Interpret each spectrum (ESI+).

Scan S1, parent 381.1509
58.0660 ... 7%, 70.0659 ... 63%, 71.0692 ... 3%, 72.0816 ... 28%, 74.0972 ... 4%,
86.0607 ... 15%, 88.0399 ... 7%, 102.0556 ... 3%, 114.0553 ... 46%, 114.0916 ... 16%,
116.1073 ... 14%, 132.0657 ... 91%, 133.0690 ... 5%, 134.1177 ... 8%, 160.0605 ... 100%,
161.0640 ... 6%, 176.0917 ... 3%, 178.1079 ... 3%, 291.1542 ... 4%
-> [M+H]+ of EGTA (C14H24N2O10); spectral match. O=C(O)CN(CCOCCOCCN(CC(=O)O)CC(=O)O)CC(=O)O. Belongs to Organic acids and derivatives > Carboxylic acids and derivatives. Observed at 215 s.
Peak assignments: 178.1079 = C7H16NO4+; 176.0917 = C7H14NO4+; 160.0605 = C6H10NO4+ from *CCN(CC(=O)O)CC(=O)O; 134.1177 = C6H16NO2+; 132.0657 = C5H10NO3+; 116.1073 = C6H14NO+; 114.0916 = C6H12NO+; 114.0553 = C5H8NO2+; 102.0556 = C4H8NO2+; 88.0399 = C3H6NO2+; 86.0607 = C4H8NO+; 74.0972 = C4H12N+; 72.0816 = C4H10N+; 70.0659 = C4H8N+; 58.0660 = C3H8N+

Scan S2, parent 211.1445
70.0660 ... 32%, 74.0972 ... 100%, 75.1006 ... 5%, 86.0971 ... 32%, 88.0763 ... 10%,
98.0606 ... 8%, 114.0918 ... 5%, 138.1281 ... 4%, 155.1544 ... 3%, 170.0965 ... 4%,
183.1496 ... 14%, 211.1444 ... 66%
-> The ion is C11H19N2O2+. Class: Carboxylic acids and derivatives. Confidence 1.00. Observed at 236 s.
Peak assignments: 211.1444 = C11H19N2O2+ (precursor); 183.1496 = C10H19N2O+ loss of CO; 114.0918 = C6H12NO+ loss of C5H7NO; 98.0606 = C5H8NO+; 88.0763 = C4H10NO+; 86.0971 = C5H12N+; 74.0972 = C4H12N+; 70.0660 = C4H8N+

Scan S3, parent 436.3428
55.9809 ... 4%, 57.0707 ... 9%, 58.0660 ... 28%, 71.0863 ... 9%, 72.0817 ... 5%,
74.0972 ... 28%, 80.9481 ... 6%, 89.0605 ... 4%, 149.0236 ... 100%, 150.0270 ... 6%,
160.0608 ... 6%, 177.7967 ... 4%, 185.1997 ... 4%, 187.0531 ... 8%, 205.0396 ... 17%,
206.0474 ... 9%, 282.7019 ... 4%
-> The ion is C26H46NO4+. Class: Benzene and substituted derivatives. Confidence 0.97. Observed at 227 s.
Peak assignments: 160.0608 = C6H10NO4+; 149.0236 = C8H5O3+; 71.0863 = C5H11+; 57.0707 = C4H9+

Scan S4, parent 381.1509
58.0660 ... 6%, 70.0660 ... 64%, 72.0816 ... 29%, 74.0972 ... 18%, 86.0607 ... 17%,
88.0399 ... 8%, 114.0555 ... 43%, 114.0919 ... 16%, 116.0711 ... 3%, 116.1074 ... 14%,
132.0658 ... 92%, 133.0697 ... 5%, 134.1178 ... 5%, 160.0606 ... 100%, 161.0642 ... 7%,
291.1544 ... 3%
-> C14H24N2O10, seen as [M+H]+. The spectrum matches EGTA, O=C(O)CN(CCOCCOCCN(CC(=O)O)CC(=O)O)CC(=O)O (MSI level 2). No standard was run, so an isomer is possible. (Carboxylic acids and derivatives). Observed at 228 s.
Peak assignments: 160.0606 = C6H10NO4+ from *CCN(CC(=O)O)CC(=O)O; 134.1178 = C6H16NO2+; 132.0658 = C5H10NO3+; 116.1074 = C6H14NO+; 116.0711 = C5H10NO2+; 114.0919 = C6H12NO+; 114.0555 = C5H8NO2+; 88.0399 = C3H6NO2+; 86.0607 = C4H8NO+; 74.0972 = C4H12N+; 72.0816 = C4H10N+; 70.0660 = C4H8N+; 58.0660 = C3H8N+

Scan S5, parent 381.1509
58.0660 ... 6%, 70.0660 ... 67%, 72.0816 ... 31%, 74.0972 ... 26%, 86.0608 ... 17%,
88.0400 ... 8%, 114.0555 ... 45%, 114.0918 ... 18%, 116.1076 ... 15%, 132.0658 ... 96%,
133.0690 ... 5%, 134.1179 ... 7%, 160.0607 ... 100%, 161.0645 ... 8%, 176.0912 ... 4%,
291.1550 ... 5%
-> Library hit: EGTA; C14H24N2O10; [M+H]+; O=C(O)CN(CCOCCOCCN(CC(=O)O)CC(=O)O)CC(=O)O. Belongs to Carboxylic acids and derivatives. Observed at 233 s.
Peak assignments: 291.1550 = C12H23N2O6+ loss of C2H2O4; 160.0607 = C6H10NO4+ from *CCN(CC(=O)O)CC(=O)O; 134.1179 = C6H16NO2+; 132.0658 = C5H10NO3+; 116.1076 = C6H14NO+; 114.0918 = C6H12NO+; 114.0555 = C5H8NO2+; 88.0400 = C3H6NO2+; 86.0608 = C4H8NO+; 74.0972 = C4H12N+; 72.0816 = C4H10N+; 70.0660 = C4H8N+; 58.0660 = C3H8N+

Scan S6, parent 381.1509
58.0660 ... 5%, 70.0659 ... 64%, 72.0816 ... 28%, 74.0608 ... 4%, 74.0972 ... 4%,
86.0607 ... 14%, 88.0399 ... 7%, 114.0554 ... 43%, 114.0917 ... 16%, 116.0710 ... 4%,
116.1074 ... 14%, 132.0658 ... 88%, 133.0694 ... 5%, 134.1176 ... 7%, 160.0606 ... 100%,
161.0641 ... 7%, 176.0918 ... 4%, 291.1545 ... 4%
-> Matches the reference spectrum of EGTA. Formula C14H24N2O10, ion [M+H]+, structure O=C(O)CN(CCOCCOCCN(CC(=O)O)CC(=O)O)CC(=O)O. Isomers are not excluded. Class: Organic acids and derivatives > Carboxylic acids and derivatives. Observed at 222 s.
Peak assignments: 176.0918 = C7H14NO4+; 160.0606 = C6H10NO4+ from *CCN(CC(=O)O)CC(=O)O; 134.1176 = C6H16NO2+; 132.0658 = C5H10NO3+; 116.1074 = C6H14NO+; 116.0710 = C5H10NO2+; 114.0917 = C6H12NO+; 114.0554 = C5H8NO2+; 88.0399 = C3H6NO2+; 86.0607 = C4H8NO+; 74.0972 = C4H12N+; 74.0608 = C3H8NO+; 72.0816 = C4H10N+; 70.0659 = C4H8N+; 58.0660 = C3H8N+

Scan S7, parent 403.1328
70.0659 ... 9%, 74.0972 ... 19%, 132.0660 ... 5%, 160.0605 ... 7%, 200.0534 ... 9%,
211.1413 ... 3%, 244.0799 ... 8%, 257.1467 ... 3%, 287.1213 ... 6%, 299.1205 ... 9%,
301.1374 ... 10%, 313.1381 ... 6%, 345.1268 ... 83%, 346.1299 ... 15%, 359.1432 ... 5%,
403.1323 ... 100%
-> Putatively EGTA (C14H24N2O10, [M+Na]+): O=C(O)CN(CCOCCOCCN(CC(=O)O)CC(=O)O)CC(=O)O Isomers are not excluded. Compound class: Organic acids and derivatives > Carboxylic acids and derivatives. Observed at 218 s.
Peak assignments: 403.1323 = C14H24N2NaO10+ (precursor); 359.1432 = C13H24N2NaO8+ loss of CO2; 345.1268 = C12H22N2NaO8+ loss of C2H2O2; 313.1381 = C12H22N2NaO6+ loss of C2H2O4; 301.1374 = C11H22N2NaO6+; 287.1213 = C10H20N2NaO6+; 244.0799 = C8H15NNaO6+; 200.0534 = C6H11NNaO5+; 160.0605 = C6H10NO4+ from *CCN(CC(=O)O)CC(=O)O; 132.0660 = C5H10NO3+; 74.0972 = C4H12N+; 70.0659 = C4H8N+

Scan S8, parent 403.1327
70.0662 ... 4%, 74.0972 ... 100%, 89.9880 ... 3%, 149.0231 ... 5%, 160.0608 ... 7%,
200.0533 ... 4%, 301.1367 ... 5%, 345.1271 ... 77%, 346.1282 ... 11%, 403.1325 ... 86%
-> [M+Na]+ of C14H24N2O10: EGTA, O=C(O)CN(CCOCCOCCN(CC(=O)O)CC(=O)O)CC(=O)O. Class: Carboxylic acids and derivatives. Confidence 0.97. Observed at 231 s.
Chance of each structure for C14H24N2O10 [M+Na]+: 0.97 EGTA, O=C(O)CN(CCOCCOCCN(CC(=O)O)CC(=O)O)CC(=O)O; 0.03 not listed
Peak assignments: 403.1325 = C14H24N2NaO10+ (precursor); 345.1271 = C12H22N2NaO8+ loss of C2H2O2; 301.1367 = C11H22N2NaO6+; 200.0533 = C6H11NNaO5+; 160.0608 = C6H10NO4+ from *CCN(CC(=O)O)CC(=O)O; 149.0231 = C8H5O3+; 74.0972 = C4H12N+; 70.0662 = C4H8N+

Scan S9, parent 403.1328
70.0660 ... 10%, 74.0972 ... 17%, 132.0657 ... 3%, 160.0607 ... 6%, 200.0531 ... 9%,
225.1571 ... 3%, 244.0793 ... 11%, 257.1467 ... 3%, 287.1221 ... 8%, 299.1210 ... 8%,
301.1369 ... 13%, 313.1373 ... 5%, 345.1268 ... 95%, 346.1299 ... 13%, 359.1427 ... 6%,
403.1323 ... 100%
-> EGTA, C14H24N2O10, [M+Na]+, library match (level 2). SMILES O=C(O)CN(CCOCCOCCN(CC(=O)O)CC(=O)O)CC(=O)O Stereochemistry is not determined. Class: Organic acids and derivatives > Carboxylic acids and derivatives. Observed at 212 s.
Peak assignments: 403.1323 = C14H24N2NaO10+ (precursor); 359.1427 = C13H24N2NaO8+ loss of CO2; 345.1268 = C12H22N2NaO8+ loss of C2H2O2; 313.1373 = C12H22N2NaO6+ loss of C2H2O4; 301.1369 = C11H22N2NaO6+; 299.1210 = C11H20N2NaO6+; 287.1221 = C10H20N2NaO6+; 244.0793 = C8H15NNaO6+; 225.1571 = C10H22N2NaO2+; 200.0531 = C6H11NNaO5+; 160.0607 = C6H10NO4+ from *CCN(CC(=O)O)CC(=O)O; 132.0657 = C5H10NO3+; 74.0972 = C4H12N+; 70.0660 = C4H8N+

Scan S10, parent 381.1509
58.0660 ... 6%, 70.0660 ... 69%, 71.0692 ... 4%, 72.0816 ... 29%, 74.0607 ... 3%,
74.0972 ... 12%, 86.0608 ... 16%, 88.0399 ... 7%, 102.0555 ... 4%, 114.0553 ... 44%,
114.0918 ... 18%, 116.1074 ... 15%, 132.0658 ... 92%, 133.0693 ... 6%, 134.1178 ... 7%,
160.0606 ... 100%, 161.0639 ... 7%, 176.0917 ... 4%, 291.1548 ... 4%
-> Level 2: EGTA | C14H24N2O10 | [M+H]+ | O=C(O)CN(CCOCCOCCN(CC(=O)O)CC(=O)O)CC(=O)O No standard was run, so an isomer is possible. (Carboxylic acids and derivatives). Observed at 227 s.
Peak assignments: 291.1548 = C12H23N2O6+ loss of C2H2O4; 176.0917 = C7H14NO4+; 160.0606 = C6H10NO4+ from *CCN(CC(=O)O)CC(=O)O; 134.1178 = C6H16NO2+; 132.0658 = C5H10NO3+; 116.1074 = C6H14NO+; 114.0918 = C6H12NO+; 114.0553 = C5H8NO2+; 102.0555 = C4H8NO2+; 88.0399 = C3H6NO2+; 86.0608 = C4H8NO+; 74.0972 = C4H12N+; 74.0607 = C3H8NO+; 72.0816 = C4H10N+; 70.0660 = C4H8N+; 58.0660 = C3H8N+

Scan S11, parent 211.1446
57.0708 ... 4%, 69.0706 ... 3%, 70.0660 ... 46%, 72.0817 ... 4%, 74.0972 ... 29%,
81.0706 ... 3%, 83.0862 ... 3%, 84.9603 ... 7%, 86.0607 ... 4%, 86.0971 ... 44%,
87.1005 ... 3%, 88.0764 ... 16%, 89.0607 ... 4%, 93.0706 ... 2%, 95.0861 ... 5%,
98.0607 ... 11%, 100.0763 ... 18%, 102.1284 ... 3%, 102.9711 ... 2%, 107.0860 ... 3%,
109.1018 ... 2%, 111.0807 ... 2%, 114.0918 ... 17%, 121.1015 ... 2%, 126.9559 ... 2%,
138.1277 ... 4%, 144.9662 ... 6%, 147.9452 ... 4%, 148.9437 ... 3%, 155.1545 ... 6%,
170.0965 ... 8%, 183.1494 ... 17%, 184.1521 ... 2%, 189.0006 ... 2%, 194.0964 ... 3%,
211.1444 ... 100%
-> C11H19N2O2+; most likely C11H18N2O2 as [M+H]+. No structure assigned. Class: Carboxylic acids and derivatives. Confidence 0.96. Observed at 230 s.
Chance of each structure for C11H18N2O2 [M+H]+: 0.17 Cyclo(proline-leucine), CC(C)CC1NC(=O)C2CCCN2C1=O; 0.83 not listed
Peak assignments: 211.1444 = C11H19N2O2+ (precursor); 183.1494 = C10H19N2O+ loss of CO; 155.1545 = C9H19N2+ loss of C2O2; 138.1277 = C9H16N+ loss of C2H3NO2; 121.1015 = C9H13+ loss of C2H6N2O2; 114.0918 = C6H12NO+ loss of C5H7NO; 111.0807 = C7H11O+; 109.1018 = C8H13+; 107.0860 = C8H11+; 102.1284 = C6H16N+; 100.0763 = C5H10NO+; 98.0607 = C5H8NO+; 95.0861 = C7H11+; 93.0706 = C7H9+; 88.0764 = C4H10NO+; 86.0971 = C5H12N+; 86.0607 = C4H8NO+; 83.0862 = C6H11+; 81.0706 = C6H9+; 74.0972 = C4H12N+; 72.0817 = C4H10N+; 70.0660 = C4H8N+; 69.0706 = C5H9+; 57.0708 = C4H9+

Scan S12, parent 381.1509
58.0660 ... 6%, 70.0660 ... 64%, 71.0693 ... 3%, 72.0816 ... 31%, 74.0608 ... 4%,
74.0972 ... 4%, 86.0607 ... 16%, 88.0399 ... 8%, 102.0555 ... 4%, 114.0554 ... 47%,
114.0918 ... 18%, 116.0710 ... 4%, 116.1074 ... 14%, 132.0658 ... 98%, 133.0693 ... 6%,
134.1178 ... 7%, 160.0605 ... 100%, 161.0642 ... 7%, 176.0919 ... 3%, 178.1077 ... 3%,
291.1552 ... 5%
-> C14H24N2O10, seen as [M+H]+. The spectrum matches EGTA, O=C(O)CN(CCOCCOCCN(CC(=O)O)CC(=O)O)CC(=O)O (MSI level 2). A positional isomer or stereoisomer could give the same spectrum. Class: Carboxylic acids and derivatives. Observed at 220 s.
Peak assignments: 291.1552 = C12H23N2O6+ loss of C2H2O4; 178.1077 = C7H16NO4+; 176.0919 = C7H14NO4+; 160.0605 = C6H10NO4+ from *CCN(CC(=O)O)CC(=O)O; 134.1178 = C6H16NO2+; 132.0658 = C5H10NO3+; 116.1074 = C6H14NO+; 116.0710 = C5H10NO2+; 114.0918 = C6H12NO+; 114.0554 = C5H8NO2+; 102.0555 = C4H8NO2+; 88.0399 = C3H6NO2+; 86.0607 = C4H8NO+; 74.0972 = C4H12N+; 74.0608 = C3H8NO+; 72.0816 = C4H10N+; 70.0660 = C4H8N+; 58.0660 = C3H8N+

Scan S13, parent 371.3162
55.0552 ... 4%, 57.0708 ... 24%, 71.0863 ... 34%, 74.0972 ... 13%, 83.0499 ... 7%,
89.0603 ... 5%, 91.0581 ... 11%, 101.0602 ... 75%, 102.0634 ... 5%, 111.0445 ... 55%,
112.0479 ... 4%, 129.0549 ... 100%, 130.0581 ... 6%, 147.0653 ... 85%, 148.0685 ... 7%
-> Putatively Di(2-ethylhexyl) adipate (C22H42O4, [M+H]+): CCC(CCCC)COC(=O)CCCCC(=O)OCC(CC)CCCC A positional isomer or stereoisomer could give the same spectrum. Compound class: Fatty Acyls. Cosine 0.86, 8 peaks. Observed at 235 s.
Peak assignments: 147.0653 = C6H11O4+; 129.0549 = C6H9O3+; 111.0445 = C6H7O2+; 101.0602 = C5H9O2+; 83.0499 = C5H7O+; 71.0863 = C5H11+; 57.0708 = C4H9+ from *CCCC; 55.0552 = C4H7+

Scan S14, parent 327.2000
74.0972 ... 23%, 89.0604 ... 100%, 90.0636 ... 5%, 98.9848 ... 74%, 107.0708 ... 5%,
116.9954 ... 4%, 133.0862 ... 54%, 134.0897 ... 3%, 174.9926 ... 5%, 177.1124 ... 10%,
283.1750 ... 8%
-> heptaethylene glycol, OCCOCCOCCOCCOCCOCCOCCO or a close isomer (C14H30O8, [M+H]+). Class: Organooxygen compounds. Confidence 0.96. Observed at 224 s.
Chance of each structure for C14H30O8 [M+H]+: 0.47 heptaethylene glycol, OCCOCCOCCOCCOCCOCCOCCO; 0.53 not listed
Peak assignments: 283.1750 = C12H27O7+ loss of C2H4O; 177.1124 = C8H17O4+; 107.0708 = C4H11O3+; 89.0604 = C4H9O2+

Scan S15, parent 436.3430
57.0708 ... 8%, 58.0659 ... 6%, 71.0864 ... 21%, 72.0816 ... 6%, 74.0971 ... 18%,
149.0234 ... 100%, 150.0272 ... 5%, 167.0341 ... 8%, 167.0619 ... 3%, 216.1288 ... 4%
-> C26H46NO4+; most likely C26H42O4 as [M+NH4]+. No structure assigned. Class: Benzene and substituted derivatives. Confidence 0.94. Observed at 233 s.
Peak assignments: 167.0341 = C8H7O4+; 149.0234 = C8H5O3+; 71.0864 = C5H11+; 57.0708 = C4H9+

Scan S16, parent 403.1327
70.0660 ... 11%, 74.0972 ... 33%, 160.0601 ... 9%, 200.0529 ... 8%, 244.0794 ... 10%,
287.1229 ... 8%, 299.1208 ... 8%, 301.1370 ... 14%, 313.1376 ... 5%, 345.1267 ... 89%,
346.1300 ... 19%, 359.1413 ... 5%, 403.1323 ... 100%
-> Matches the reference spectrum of EGTA. Formula C14H24N2O10, ion [M+Na]+, structure O=C(O)CN(CCOCCOCCN(CC(=O)O)CC(=O)O)CC(=O)O. Class: Carboxylic acids and derivatives. Observed at 224 s.
Peak assignments: 403.1323 = C14H24N2NaO10+ (precursor); 345.1267 = C12H22N2NaO8+ loss of C2H2O2; 313.1376 = C12H22N2NaO6+ loss of C2H2O4; 301.1370 = C11H22N2NaO6+; 287.1229 = C10H20N2NaO6+; 244.0794 = C8H15NNaO6+; 200.0529 = C6H11NNaO5+; 160.0601 = C6H10NO4+ from *CCN(CC(=O)O)CC(=O)O; 74.0972 = C4H12N+; 70.0660 = C4H8N+

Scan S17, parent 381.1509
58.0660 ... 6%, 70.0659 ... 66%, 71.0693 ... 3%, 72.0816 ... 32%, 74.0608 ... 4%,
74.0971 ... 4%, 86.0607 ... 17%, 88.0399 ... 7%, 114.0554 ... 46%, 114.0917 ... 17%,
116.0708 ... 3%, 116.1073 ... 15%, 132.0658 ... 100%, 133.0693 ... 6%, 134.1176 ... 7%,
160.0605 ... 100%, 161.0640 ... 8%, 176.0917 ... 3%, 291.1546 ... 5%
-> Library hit: EGTA; C14H24N2O10; [M+H]+; O=C(O)CN(CCOCCOCCN(CC(=O)O)CC(=O)O)CC(=O)O. Belongs to Organic acids and derivatives > Carboxylic acids and derivatives. Observed at 213 s.
Peak assignments: 291.1546 = C12H23N2O6+ loss of C2H2O4; 176.0917 = C7H14NO4+; 160.0605 = C6H10NO4+ from *CCN(CC(=O)O)CC(=O)O; 134.1176 = C6H16NO2+; 132.0658 = C5H10NO3+; 116.1073 = C6H14NO+; 116.0708 = C5H10NO2+; 114.0917 = C6H12NO+; 114.0554 = C5H8NO2+; 88.0399 = C3H6NO2+; 86.0607 = C4H8NO+; 74.0971 = C4H12N+; 74.0608 = C3H8NO+; 72.0816 = C4H10N+; 70.0659 = C4H8N+; 58.0660 = C3H8N+

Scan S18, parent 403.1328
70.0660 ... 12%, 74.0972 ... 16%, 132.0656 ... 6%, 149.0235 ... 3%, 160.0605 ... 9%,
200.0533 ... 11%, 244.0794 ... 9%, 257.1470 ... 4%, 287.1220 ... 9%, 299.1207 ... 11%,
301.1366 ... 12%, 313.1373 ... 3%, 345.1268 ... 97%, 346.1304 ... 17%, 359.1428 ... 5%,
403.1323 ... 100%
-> Level 2: EGTA | C14H24N2O10 | [M+Na]+ | O=C(O)CN(CCOCCOCCN(CC(=O)O)CC(=O)O)CC(=O)O No standard was run, so an isomer is possible. (Organic acids and derivatives / Carboxylic acids and derivatives). Observed at 221 s.
Peak assignments: 403.1323 = C14H24N2NaO10+ (precursor); 359.1428 = C13H24N2NaO8+ loss of CO2; 345.1268 = C12H22N2NaO8+ loss of C2H2O2; 313.1373 = C12H22N2NaO6+ loss of C2H2O4; 301.1366 = C11H22N2NaO6+; 287.1220 = C10H20N2NaO6+; 257.1470 = C10H22N2NaO4+; 244.0794 = C8H15NNaO6+; 200.0533 = C6H11NNaO5+; 160.0605 = C6H10NO4+ from *CCN(CC(=O)O)CC(=O)O; 149.0235 = C8H5O3+; 132.0656 = C5H10NO3+; 74.0972 = C4H12N+; 70.0660 = C4H8N+

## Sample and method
Organism: Theonella swinhoei
Mass spectrometer: Q Exactive
Study design: Extracts of whole Theonella swinhoei (yellow chemotype) sponge were compared with two Entotheonella-enriched cell fractions obtained by differential centrifugation. The aim is to link the sponge's polyketides and modified peptides to the Entotheonella symbiont.
Strain: yellow chemotype
Title: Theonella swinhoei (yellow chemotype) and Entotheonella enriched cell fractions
